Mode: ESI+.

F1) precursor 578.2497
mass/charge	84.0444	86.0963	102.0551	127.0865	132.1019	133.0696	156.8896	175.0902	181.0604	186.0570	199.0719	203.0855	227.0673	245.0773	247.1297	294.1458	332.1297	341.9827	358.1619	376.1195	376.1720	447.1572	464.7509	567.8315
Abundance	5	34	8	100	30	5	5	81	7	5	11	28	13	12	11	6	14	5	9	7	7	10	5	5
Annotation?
C23H40N5O10S+; most likely C23H39N5O10S as [M+H]+. No structure assigned. Class: Carboxylic acids and derivatives. Eluted at 201 s.
Structure candidates for C23H39N5O10S [M+H]+, most likely first: 0.10 CCC(C)C(NC(=O)C(CC(=O)O)NC(=O)C(CCC(=O)O)NC(=O)C(CCSC)NC(=O)C(C)N)C(=O)O (in silico); 0.90 other
Peak assignments: 447.1572 C22H27N2O6S+; 376.1720 C15H26N3O8+; 332.1297 C9H22N3O10+; 245.0773 C9H13N2O6+; 199.0719 C8H11N2O4+; 181.0604 C8H9N2O3+; 175.0902 C7H15N2OS+; 132.1019 C6H14NO2+; 127.0865 C6H11N2O+; 102.0551 C4H8NO2+; 86.0963 C5H12N+; 84.0444 C4H6NO+

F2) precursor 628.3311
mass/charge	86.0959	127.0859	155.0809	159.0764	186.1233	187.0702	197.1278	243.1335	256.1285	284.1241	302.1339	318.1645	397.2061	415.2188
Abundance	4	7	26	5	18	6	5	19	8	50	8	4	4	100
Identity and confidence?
C27H46N7O10+; most likely C27H45N7O10 as [M+H]+. No structure assigned. Eluted at 204 s.
Structure candidates for C27H45N7O10 [M+H]+, most likely first: 0.08 CCC(C)C(NC(=O)C(CCC(=O)O)NC(=O)CNC(=O)C1CCCN1C(=O)C(NC(=O)C(N)CC(N)=O)C(C)C)C(=O)O (in silico); 0.03 CC(C)CC(NC(=O)C(CCC(=O)O)NC(=O)CNC(=O)C1CCCN1C(=O)C(NC(=O)C(N)CC(N)=O)C(C)C)C(=O)O (in silico); 0.89 other
Peak assignments: 415.2188 C18H31N4O7+; 302.1339 C12H20N3O6+; 284.1241 C12H18N3O5+; 256.1285 C11H18N3O4+; 243.1335 C11H19N2O4+; 197.1278 C10H17N2O2+; 186.1233 C8H16N3O2+; 159.0764 C6H11N2O3+; 155.0809 C7H11N2O2+; 127.0859 C6H11N2O+

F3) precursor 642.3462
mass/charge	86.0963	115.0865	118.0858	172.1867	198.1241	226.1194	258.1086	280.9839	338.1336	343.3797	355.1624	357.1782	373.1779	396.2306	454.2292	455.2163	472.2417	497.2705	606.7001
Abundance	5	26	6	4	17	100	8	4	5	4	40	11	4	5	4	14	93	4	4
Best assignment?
C28H48N7O10+; most likely C28H47N7O10 as [M+H]+. No structure assigned. Class: Polypeptides. Eluted at 211 s.
Structure candidates for C28H47N7O10 [M+H]+, most likely first: 0.10 CCC(C)C(NC(=O)CN)C(=O)N1CCCC1C(=O)NC(CCC(N)=O)C(=O)NC(CCC(=O)O)C(=O)NC(C(=O)O)C(C)C (in silico); 0.90 other
Peak assignments: 497.2705 C22H37N6O7+; 455.2163 C25H31N2O6+; 454.2292 C20H32N5O7+; 355.1624 C17H25NO7+•; 338.1336 C15H20N3O6+; 226.1194 C10H16N3O3+; 198.1241 C9H16N3O2+; 118.0858 C5H12NO2+; 115.0865 C5H11N2O+; 86.0963 C5H12N+

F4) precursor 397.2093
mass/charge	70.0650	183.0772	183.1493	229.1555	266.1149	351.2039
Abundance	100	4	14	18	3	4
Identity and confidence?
C18H29N4O6+; most likely C18H28N4O6 as [M+H]+. No structure assigned. Class: Polypeptides. Eluted at 215 s.
Structure candidates for C18H28N4O6 [M+H]+, most likely first: 0.11 CCC(C)C(NC(=O)C1CCCN1C(=O)CNC(=O)C1CCC(=O)N1)C(=O)O (in silico); 0.03 CC(C)CC(NC(=O)C1CCCN1C(=O)CNC(=O)C1CCC(=O)N1)C(=O)O (in silico); 0.86 other
Peak assignments: 229.1555 C11H21N2O3+; 183.1493 C10H19N2O+; 70.0650 C4H8N+

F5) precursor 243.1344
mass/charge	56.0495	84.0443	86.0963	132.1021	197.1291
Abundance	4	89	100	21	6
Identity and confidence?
The ion is C11H19N2O4+. Class: Carboxylic acids and derivatives. Eluted at 215 s.
Peak assignments: 197.1291 C10H17N2O2+ loss of CH2O2; 132.1021 C6H14NO2+; 86.0963 C5H12N+; 84.0443 C4H6NO+

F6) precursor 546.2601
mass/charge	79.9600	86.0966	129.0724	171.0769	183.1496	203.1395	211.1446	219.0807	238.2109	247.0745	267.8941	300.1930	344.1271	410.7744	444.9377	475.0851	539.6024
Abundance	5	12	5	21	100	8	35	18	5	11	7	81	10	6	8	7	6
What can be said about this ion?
C23H40N5O8S+; most likely C23H39N5O8S as [M+H]+. No structure assigned. Class: Polypeptides. Eluted at 216 s.
Peak assignments: 344.1271 C14H22N3O5S+; 219.0807 C16H11O+; 211.1446 C11H19N2O2+; 203.1395 C9H19N2O3+; 183.1496 C10H19N2O+; 171.0769 C7H11N2O3+; 129.0724 C7H13S+; 86.0966 C5H12N+

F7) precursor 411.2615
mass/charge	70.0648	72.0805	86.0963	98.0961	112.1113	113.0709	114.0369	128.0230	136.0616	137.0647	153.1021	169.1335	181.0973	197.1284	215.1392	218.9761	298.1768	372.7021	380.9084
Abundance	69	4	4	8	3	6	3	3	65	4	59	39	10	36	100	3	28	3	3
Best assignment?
C20H35N4O5+; most likely C20H34N4O5 as [M+H]+. No structure assigned. Class: Polypeptides. Eluted at 217 s.
Peak assignments: 298.1768 C14H24N3O4+; 215.1392 C10H19N2O3+; 197.1284 C10H17N2O2+; 181.0973 C9H13N2O2+; 169.1335 C9H17N2O+; 153.1021 C8H13N2O+; 113.0709 C5H9N2O+; 98.0961 C6H12N+; 86.0963 C5H12N+; 70.0648 C4H8N+

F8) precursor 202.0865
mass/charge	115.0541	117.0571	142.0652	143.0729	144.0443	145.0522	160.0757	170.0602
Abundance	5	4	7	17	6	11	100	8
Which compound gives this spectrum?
Level 3: related to the [M+H-H2O]+ ion of Indolelactic acid, O=C(O)C(O)Cc1c[nH]c2ccccc12, with +CH2 (+14.0157 Da). That gives C12H12NO2+. Treat the relationship as a lead only. Eluted at 218 s.
Peak assignments: 170.0602 C11H8NO+ loss of CH4O; 160.0757 C10H10NO+ loss of C2H2O; 144.0443 C9H6NO+ loss of C3H6O; 143.0729 C10H9N+•; 142.0652 C10H8N+ loss of C2H4O2; 115.0541 C9H7+ loss of C3H5NO2

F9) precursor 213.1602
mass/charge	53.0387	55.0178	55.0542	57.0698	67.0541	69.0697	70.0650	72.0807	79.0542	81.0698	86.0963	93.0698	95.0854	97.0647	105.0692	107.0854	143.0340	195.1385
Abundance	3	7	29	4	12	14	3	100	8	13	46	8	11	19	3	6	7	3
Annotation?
The ion is C11H21N2O2+. Eluted at 223 s.
Peak assignments: 107.0854 C8H11+; 97.0647 C6H9O+; 95.0854 C7H11+; 93.0698 C7H9+; 86.0963 C5H12N+; 81.0698 C6H9+; 79.0542 C6H7+; 72.0807 C4H10N+; 69.0697 C5H9+; 67.0541 C5H7+; 55.0542 C4H7+; 55.0178 C3H3O+

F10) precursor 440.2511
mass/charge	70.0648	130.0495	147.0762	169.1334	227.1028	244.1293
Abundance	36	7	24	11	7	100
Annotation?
C20H34N5O6+; most likely C20H33N5O6 as [M+H]+. No structure assigned. Eluted at 223 s.
Structure candidates for C20H33N5O6 [M+H]+, most likely first: 0.22 CC(C)C(NC(=O)C1CCCN1)C(=O)N1CCCC1C(=O)NC(CCC(N)=O)C(=O)O (in silico); 0.78 other
Peak assignments: 244.1293 C10H18N3O4+; 227.1028 C10H15N2O4+; 169.1334 C9H17N2O+; 147.0762 C5H11N2O3+; 130.0495 C5H8NO3+; 70.0648 C4H8N+

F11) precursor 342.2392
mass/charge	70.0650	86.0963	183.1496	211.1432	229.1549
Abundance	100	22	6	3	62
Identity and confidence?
C17H31N3O4, seen as [M+H]+. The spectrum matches diprotin A, CCC(C)C(N)C(=O)N1CCCC1C(=O)NC(C(=O)O)C(C)CC (MSI level 2). Isomers are not excluded. Eluted at 227 s.
Peak assignments: 229.1549 C11H21N2O3+; 211.1432 C11H19N2O2+; 183.1496 C10H19N2O+; 86.0963 C5H12N+; 70.0650 C4H8N+

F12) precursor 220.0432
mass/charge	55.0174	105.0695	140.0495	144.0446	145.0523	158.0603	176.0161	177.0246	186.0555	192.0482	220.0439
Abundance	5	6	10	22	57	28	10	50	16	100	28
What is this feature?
Ion formula probably C11H10NO2S+. Eluted at 227 s.
Peak assignments: 220.0439 C11H10NO2S+ precursor; 192.0482 C10H10NOS+ loss of CO; 186.0555 C11H8NO2+ loss of H2S; 177.0246 C9H7NOS+•; 176.0161 C9H6NOS+ loss of C2H4O; 158.0603 C10H8NO+ loss of CH2OS; 145.0523 C9H7NO+•; 144.0446 C9H6NO+ loss of C2H4OS; 140.0495 C10H6N+ loss of CH4O2S; 105.0695 C8H9+; 55.0174 C3H3O+

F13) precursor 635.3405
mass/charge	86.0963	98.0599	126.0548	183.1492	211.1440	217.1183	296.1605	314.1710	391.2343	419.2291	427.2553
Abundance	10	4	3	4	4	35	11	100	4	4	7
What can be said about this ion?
C30H47N6O9+; most likely C30H46N6O9 as [M+H]+. No structure assigned. Class: Polypeptides. Eluted at 231 s.
Structure candidates for C30H46N6O9 [M+H]+, most likely first: 0.13 CC(C)CC(NC(=O)C1CCCN1C(=O)C1CCC(=O)N1)C(=O)N1CCCC1C(=O)N1CCCC1C(=O)NC(C(=O)O)C(C)O (in silico); 0.03 CCC(C)C(NC(=O)C1CCCN1C(=O)C1CCC(=O)N1)C(=O)N1CCCC1C(=O)N1CCCC1C(=O)NC(C(=O)O)C(C)O (in silico); 0.84 other
Peak assignments: 427.2553 C20H35N4O6+; 419.2291 C21H31N4O5+; 314.1710 C14H24N3O5+; 296.1605 C14H22N3O4+; 217.1183 C9H17N2O4+; 183.1492 C10H19N2O+; 86.0963 C5H12N+

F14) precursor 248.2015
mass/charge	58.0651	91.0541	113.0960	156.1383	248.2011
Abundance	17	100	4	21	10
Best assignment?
C16H26NO+; most likely C16H26NO as [M]+. No structure assigned. Class: Benzene and substituted derivatives. Eluted at 233 s.
Structure candidates for C16H26NO [M]+, most likely first: 0.23 CC(=O)CCCCC[N+](C)(C)Cc1ccccc1 (in silico); 0.77 other
Peak assignments: 248.2011 C16H26NO+ precursor; 156.1383 C9H18NO+ loss of C7H8; 91.0541 C7H7+; 58.0651 C3H8N+

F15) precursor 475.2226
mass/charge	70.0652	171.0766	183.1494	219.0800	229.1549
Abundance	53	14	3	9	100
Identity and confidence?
The ion is C20H35N4O7S+. Eluted at 234 s.
Peak assignments: 229.1549 C11H21N2O3+; 171.0766 C7H11N2O3+; 70.0652 C4H8N+

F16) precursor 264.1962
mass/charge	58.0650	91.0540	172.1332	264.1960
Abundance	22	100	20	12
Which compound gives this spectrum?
C16H26NO2+; most likely C16H26NO2 as [M]+. No structure assigned. Eluted at 234 s.
Structure candidates for C16H26NO2 [M]+, most likely first: 0.18 C[N+](C)(CCCCCCC(=O)O)Cc1ccccc1 (in silico); 0.82 other
Peak assignments: 264.1960 C16H26NO2+ precursor; 172.1332 C9H18NO2+ loss of C7H8; 91.0540 C7H7+; 58.0650 C3H8N+

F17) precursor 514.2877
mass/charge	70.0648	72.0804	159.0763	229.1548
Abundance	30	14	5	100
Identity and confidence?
The ion is C23H40N5O8+. Eluted at 234 s.
Peak assignments: 229.1548 C11H21N2O3+; 159.0763 C6H11N2O3+; 72.0804 C4H10N+; 70.0648 C4H8N+

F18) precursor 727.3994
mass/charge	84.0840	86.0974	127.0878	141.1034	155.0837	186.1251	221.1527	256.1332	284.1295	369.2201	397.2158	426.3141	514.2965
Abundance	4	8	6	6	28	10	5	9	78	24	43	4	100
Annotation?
C32H55N8O11+; most likely C32H54N8O11 as [M+H]+. No structure assigned. Class: Carboxylic acids and derivatives. Eluted at 235 s.
Structure candidates for C32H54N8O11 [M+H]+, most likely first: 0.08 CCC(C)C(NC(=O)C(CCC(=O)O)NC(=O)CNC(=O)C1CCCN1C(=O)C(NC(=O)C(N)CC(N)=O)C(C)C)C(=O)NC(C(=O)O)C(C)C (in silico); 0.03 CC(C)CC(NC(=O)C(CCC(=O)O)NC(=O)CNC(=O)C1CCCN1C(=O)C(NC(=O)C(N)CC(N)=O)C(C)C)C(=O)NC(C(=O)O)C(C)C (in silico); 0.89 other
Peak assignments: 284.1295 C20H16N2+•; 256.1332 C16H18NO2+; 221.1527 C14H21O2+

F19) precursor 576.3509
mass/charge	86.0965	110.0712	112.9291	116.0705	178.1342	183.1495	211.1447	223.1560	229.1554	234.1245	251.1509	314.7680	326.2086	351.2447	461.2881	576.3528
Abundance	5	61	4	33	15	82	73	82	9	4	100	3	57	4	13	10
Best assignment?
C28H46N7O6+; most likely C28H45N7O6 as [M+H]+. No structure assigned. Eluted at 236 s.
Structure candidates for C28H45N7O6 [M+H]+, most likely first: 0.30 CC(C)CC(NC(=O)C1CCCN1C(=O)C(CC(C)C)NC(=O)C(N)Cc1cnc[nH]1)C(=O)N1CCCC1C(=O)O; 0.04 CC(C)CC(N)C(=O)NC(Cc1cnc[nH]1)C(=O)N1CCCC1C(=O)NC(CC(C)C)C(=O)N1CCCC1C(=O)O (in silico); 0.66 other
Peak assignments: 576.3528 C28H46N7O6+ precursor; 326.2086 C17H24N7+; 251.1509 C12H19N4O2+; 229.1554 C11H21N2O3+; 223.1560 C11H19N4O+; 211.1447 C11H19N2O2+; 183.1495 C10H19N2O+; 178.1342 C10H16N3+; 116.0705 C5H10NO2+; 110.0712 C5H8N3+; 86.0965 C5H12N+

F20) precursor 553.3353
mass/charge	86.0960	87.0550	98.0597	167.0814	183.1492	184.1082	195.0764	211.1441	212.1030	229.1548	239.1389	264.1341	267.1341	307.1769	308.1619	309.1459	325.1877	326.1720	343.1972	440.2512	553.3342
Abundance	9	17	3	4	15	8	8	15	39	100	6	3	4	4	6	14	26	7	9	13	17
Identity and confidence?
C26H45N6O7+; most likely C26H44N6O7 as [M+H]+. No structure assigned. Eluted at 236 s.
Peak assignments: 553.3342 C26H45N6O7+ precursor; 343.1972 C15H27N4O5+; 325.1877 C15H25N4O4+; 307.1769 C15H23N4O3+; 239.1389 C12H19N2O3+; 229.1548 C11H21N2O3+; 212.1030 C9H14N3O3+; 211.1441 C11H19N2O2+; 195.0764 C9H11N2O3+; 184.1082 C8H14N3O2+; 183.1492 C10H19N2O+; 87.0550 C3H7N2O+; 86.0960 C5H12N+

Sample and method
Sample origin: Escherichia coli
MS platform: Orbitrap ID-X
Method: Orbitrap ID-X LC-MS/MS
Medium: M9
Extract: methanol pellet extraction
Study: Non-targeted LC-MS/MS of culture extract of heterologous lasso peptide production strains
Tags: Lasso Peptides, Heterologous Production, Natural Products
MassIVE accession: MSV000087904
